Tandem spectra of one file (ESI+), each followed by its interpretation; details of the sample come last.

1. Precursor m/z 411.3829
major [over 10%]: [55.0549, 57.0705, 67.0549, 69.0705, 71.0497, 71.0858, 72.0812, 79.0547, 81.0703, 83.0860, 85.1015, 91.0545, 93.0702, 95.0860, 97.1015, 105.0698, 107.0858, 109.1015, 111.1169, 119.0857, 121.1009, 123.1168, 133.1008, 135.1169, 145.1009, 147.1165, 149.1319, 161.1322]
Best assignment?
Composition C26H51O3+; not identified further. Confidence 0.99. It comes off at 10 s.
Peak formulas, by exact mass: m/z 161.1322 C12H17+ | m/z 149.1319 C11H17+ | m/z 147.1165 C11H15+ | m/z 145.1009 C11H13+ | m/z 135.1169 C10H15+ | m/z 133.1008 C10H13+ | m/z 123.1168 C9H15+ | m/z 121.1009 C9H13+ | m/z 119.0857 C9H11+ | m/z 111.1169 C8H15+ | m/z 109.1015 C8H13+ | m/z 107.0858 C8H11+ | m/z 105.0698 C8H9+ | m/z 97.1015 C7H13+ | m/z 95.0860 C7H11+ | m/z 93.0702 C7H9+ | m/z 91.0545 C7H7+ | m/z 85.1015 C6H13+ | m/z 83.0860 C6H11+ | m/z 81.0703 C6H9+ | m/z 79.0547 C6H7+ | m/z 71.0858 C5H11+ | m/z 71.0497 C4H7O+ | m/z 69.0705 C5H9+ | m/z 67.0549 C5H7+ | m/z 57.0705 C4H9+ | m/z 55.0549 C4H7+

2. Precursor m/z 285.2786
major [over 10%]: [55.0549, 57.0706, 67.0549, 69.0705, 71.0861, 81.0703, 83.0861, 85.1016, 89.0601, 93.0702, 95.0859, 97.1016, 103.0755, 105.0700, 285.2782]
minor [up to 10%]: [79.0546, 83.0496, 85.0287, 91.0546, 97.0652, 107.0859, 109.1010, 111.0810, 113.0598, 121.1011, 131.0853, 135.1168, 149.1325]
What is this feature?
Composition C18H37O2+; not identified further. Likely class: Fatty Acyls. Confidence 1.00. It comes off at 2 s.
Peak formulas, by exact mass: m/z 285.2782 C18H37O2+ (precursor) | m/z 149.1325 C11H17+ | m/z 135.1168 C10H15+ | m/z 121.1011 C9H13+ | m/z 111.0810 C7H11O+ | m/z 109.1010 C8H13+ | m/z 107.0859 C8H11+ | m/z 103.0755 C5H11O2+ | m/z 97.1016 C7H13+ | m/z 97.0652 C6H9O+ | m/z 95.0859 C7H11+ | m/z 93.0702 C7H9+ | m/z 85.1016 C6H13+ | m/z 83.0861 C6H11+ | m/z 83.0496 C5H7O+ | m/z 81.0703 C6H9+ | m/z 79.0546 C6H7+ | m/z 71.0861 C5H11+ | m/z 69.0705 C5H9+ | m/z 67.0549 C5H7+ | m/z 57.0706 C4H9+ | m/z 55.0549 C4H7+

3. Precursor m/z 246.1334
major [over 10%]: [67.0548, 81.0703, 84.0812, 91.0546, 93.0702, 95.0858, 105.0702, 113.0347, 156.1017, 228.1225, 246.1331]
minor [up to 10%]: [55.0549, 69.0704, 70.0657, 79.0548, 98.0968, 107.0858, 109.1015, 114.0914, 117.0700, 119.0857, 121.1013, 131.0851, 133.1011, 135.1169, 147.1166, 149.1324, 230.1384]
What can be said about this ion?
Ion formula probably C11H20NO5+. Confidence 0.78. It comes off at 5 s.
Peak formulas, by exact mass: m/z 246.1331 C11H20NO5+ (precursor) | m/z 228.1225 C11H18NO4+ (loss of H2O) | m/z 156.1017 C8H14NO2+ (loss of C3H6O3) | m/z 135.1169 C10H15+ | m/z 133.1011 C10H13+ | m/z 131.0851 C10H11+ | m/z 121.1013 C9H13+ | m/z 119.0857 C9H11+ | m/z 117.0700 C9H9+ | m/z 114.0914 C6H12NO+ | m/z 109.1015 C8H13+ | m/z 107.0858 C8H11+ | m/z 105.0702 C8H9+ | m/z 98.0968 C6H12N+ | m/z 95.0858 C7H11+ | m/z 93.0702 C7H9+ | m/z 91.0546 C7H7+ | m/z 84.0812 C5H10N+ | m/z 81.0703 C6H9+ | m/z 79.0548 C6H7+ | m/z 70.0657 C4H8N+ | m/z 69.0704 C5H9+ | m/z 67.0548 C5H7+ | m/z 55.0549 C4H7+

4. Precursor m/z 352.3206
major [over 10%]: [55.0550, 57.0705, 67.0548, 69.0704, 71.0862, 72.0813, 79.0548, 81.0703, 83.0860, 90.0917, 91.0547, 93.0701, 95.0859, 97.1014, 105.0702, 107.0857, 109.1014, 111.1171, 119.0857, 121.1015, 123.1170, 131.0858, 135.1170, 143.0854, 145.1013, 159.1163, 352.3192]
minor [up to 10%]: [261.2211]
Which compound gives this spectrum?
Level 3: related to FA 20:2 amide of tyramine, with -C6H4 (-76.0313 Da). Ion C22H42NO2+, neutral C22H41NO2. Treat the relationship as a lead only. It comes off at 10 s.
Peak formulas, by exact mass: m/z 352.3192 C22H42NO2+ (precursor) | m/z 159.1163 C12H15+ | m/z 145.1013 C11H13+ | m/z 135.1170 C10H15+ | m/z 123.1170 C9H15+ | m/z 121.1015 C9H13+ | m/z 119.0857 C9H11+ | m/z 111.1171 C8H15+ | m/z 109.1014 C8H13+ | m/z 107.0857 C8H11+ | m/z 105.0702 C8H9+ | m/z 97.1014 C7H13+ | m/z 95.0859 C7H11+ | m/z 93.0701 C7H9+ | m/z 91.0547 C7H7+ | m/z 83.0860 C6H11+ | m/z 81.0703 C6H9+ | m/z 71.0862 C5H11+ | m/z 69.0704 C5H9+ | m/z 67.0548 C5H7+ | m/z 57.0705 C4H9+ | m/z 55.0550 C4H7+

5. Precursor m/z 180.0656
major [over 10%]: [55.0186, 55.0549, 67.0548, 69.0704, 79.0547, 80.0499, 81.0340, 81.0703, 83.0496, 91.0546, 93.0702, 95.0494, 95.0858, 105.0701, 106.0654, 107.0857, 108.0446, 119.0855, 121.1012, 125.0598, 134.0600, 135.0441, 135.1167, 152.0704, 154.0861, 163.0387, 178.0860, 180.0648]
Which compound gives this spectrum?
Ion formula probably C9H10NO3+. Confidence 0.83. It comes off at 6 s.
Peak formulas, by exact mass: m/z 180.0648 C9H10NO3+ (precursor) | m/z 163.0387 C9H7O3+ (loss of NH3) | m/z 152.0704 C8H10NO2+ (loss of CO) | m/z 135.0441 C8H7O2+ (loss of CH3NO) | m/z 134.0600 C8H8NO+ (loss of CH2O2) | m/z 125.0598 C7H9O2+ (loss of C2HNO) | m/z 108.0446 C6H6NO+ (loss of C3H4O2) | m/z 106.0654 C7H8N+ (loss of C2H2O3) | m/z 105.0701 C8H9+ (loss of CHNO3) | m/z 95.0494 C6H7O+ (loss of C3H3NO2) | m/z 93.0702 C7H9+ (loss of C2HNO3) | m/z 91.0546 C7H7+ (loss of C2H3NO3) | m/z 83.0496 C5H7O+ (loss of C4H3NO2) | m/z 81.0703 C6H9+ (loss of C3HNO3) | m/z 81.0340 C5H5O+ (loss of C4H5NO2) | m/z 80.0499 C5H6N+ | m/z 79.0547 C6H7+ | m/z 67.0548 C5H7+ | m/z 55.0549 C4H7+ | m/z 55.0186 C3H3O+
Possible structures for C9H11NO4 [M+H-H2O]+ (probability): 0.10 dopa, NC(Cc1ccc(O)c(O)c1)C(=O)O | 0.90 not listed

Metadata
Species: Mus musculus
MS platform: Q Exactive Plus
Preparation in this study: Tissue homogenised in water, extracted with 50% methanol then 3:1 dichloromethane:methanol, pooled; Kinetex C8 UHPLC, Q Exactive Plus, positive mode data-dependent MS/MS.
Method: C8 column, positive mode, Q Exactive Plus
Health: acute Chagas disease
Treatment: infected, vehicle (water)
Time: 17 days after infection
Strain: C3H/HeJ
Material: oesophagus
Data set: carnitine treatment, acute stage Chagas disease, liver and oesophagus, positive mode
